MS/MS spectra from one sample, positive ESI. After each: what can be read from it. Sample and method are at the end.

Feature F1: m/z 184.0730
70.8781; 32 / 72.0809; 71 C4H10N+ (CH5O4P lost) / 86.0964; 77 C5H12N+ (H3PO4 lost) / 113.1073; 60 / 125.0000; 63 C2H6O4P+ (C3H9N lost) / 184.0734; 100 precursor
What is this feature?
Composition C5H15NO4P+; not identified further. (p = 1.00). Elutes at 896 s. Energy setting: 50.

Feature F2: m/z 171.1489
46.0651; 100 C2H8N+ (C7H11NO lost) / 55.0542; 43 C4H7+ (C5H12N2O lost) / 72.0445; 97 C3H6NO+ (C6H13N lost) / 89.0712; 66 C3H9N2O+ (C6H10 lost) / 99.1200; 25 / 171.1500; 38 precursor
Identity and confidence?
Ion C9H19N2O+, likely [M+H]+ of C9H18N2O; structure open. (p = 0.99). Elutes at 895 s. Energy setting: 50.
Candidates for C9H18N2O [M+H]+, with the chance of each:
- 3-Cyclohexyl-1,1-dimethylurea, CN(C)C(=O)NC1CCCCC1, p=0.31
- other, p=0.69

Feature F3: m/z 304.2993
58.0650; 35 C3H8N+ / 59.0697; 3 / 91.0541; 100 C7H7+ / 91.9427; 3 / 112.8816; 3 / 142.0061; 3 / 212.2372; 20 C14H30N+ (C7H8 lost) / 304.2998; 48 precursor
What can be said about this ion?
Benzododecinium, CCCCCCCCCCCC[N+](C)(C)Cc1ccccc1 or a close isomer (C21H38N, [M]+). Likely class: Benzene and substituted derivatives. (p = 0.97). Elutes at 897 s. Energy setting: 50.
Candidates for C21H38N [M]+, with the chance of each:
- Benzododecinium, CCCCCCCCCCCC[N+](C)(C)Cc1ccccc1, p=0.97
- other, p=0.03

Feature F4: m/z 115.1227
44.0496; 6 C2H6N+ (C4H9N lost) / 55.0541; 24 C4H7+ (C2H8N2 lost) / 64.9013; 4 / 70.0652; 22 C4H8N+ (C2H7N lost) / 72.0807; 100 C4H10N+ (C2H5N lost) / 86.8661; 4 / 87.0921; 4 C4H11N2+ (C2H4 lost) / 91.0672; 4 /
115.1224; 5 precursor
Which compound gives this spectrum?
Ion C6H15N2+, likely [M+H]+ of C6H14N2; structure open. (p = 0.74). Elutes at 897 s. Energy setting: 50.
Candidates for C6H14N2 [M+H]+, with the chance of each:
- 2,4,5-trimethylimidazolidine, CC1NC(C)C(C)N1, p=0.05
- 2-methyl-1,3-diazepane, CC1NCCCCN1, p=0.04
- N'-ethenylbutane-1,4-diamine, C=CNCCCCN, p=0.04
- 2-(aziridin-1-yl)-2-methylpropan-1-amine, CC(C)(CN)N1CC1, p=0.03
- other, p=0.84

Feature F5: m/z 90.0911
44.0494; 100 C2H6N+ (C2H6O lost) / 72.0807; 46 C4H10N+ (H2O lost) / 90.0912; 42 precursor
What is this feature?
Ion C4H12NO+, likely [M+H]+ of C4H11NO; structure open. Likely class: Organonitrogen compounds. (p = 0.99). Elutes at 895 s. Energy setting: 50.
Candidates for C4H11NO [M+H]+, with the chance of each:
- 2-(ethylamino)ethanol, CCNCCO, p=0.27
- Dimethylethanolamine, CN(C)CCO, p=0.25
- 3-(methylamino)propan-1-ol, CNCCCO, p=0.05
- other, p=0.43

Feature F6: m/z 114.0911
41.9702; 4 / 43.0178; 7 C2H3O+ (C4H9N lost) / 44.0494; 100 C2H6N+ (C4H6O lost) / 58.0650; 6 C3H8N+ (C3H4O lost) / 72.0809; 19 C4H10N+ (C2H2O lost) / 86.0711; 9 / 114.0917; 23 precursor
Identity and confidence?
Composition C6H12NO+; not identified further. (p = 0.97). Elutes at 895 s. Energy setting: 50.

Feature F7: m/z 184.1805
72.0808; 66 C4H10N+ (C6H12N2 lost) / 86.0966; 100 C5H12N+ (C5H10N2 lost) / 86.9837; 34 / 98.9852; 32 / 124.9997; 80
Annotation?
Ion C10H22N3+, likely [M+H]+ of C10H21N3; structure open. (p = 0.90). Elutes at 894 s. Energy setting: 50.

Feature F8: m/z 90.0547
44.0494; 100 C2H6N+ (CH2O2 lost) / 52.9987; 8 / 72.0806; 40 / 90.0548; 10 precursor
Which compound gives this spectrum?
Composition C3H8NO2+; not identified further. Possibly formed in the source. (p = 0.99). Elutes at 894 s. Energy setting: 50.

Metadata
Sample origin: Homo sapiens (uninfected)
MS platform: Thermo Orbitrap Exploris 240
This injection: time: 12 h; health: uninfected; treatment: vehicle (DMSO); material: red blood cells; chromatography: HILIC; Atlantis Premier BEH Z-HILIC (100 x 2.1mm, 1.7um)
Data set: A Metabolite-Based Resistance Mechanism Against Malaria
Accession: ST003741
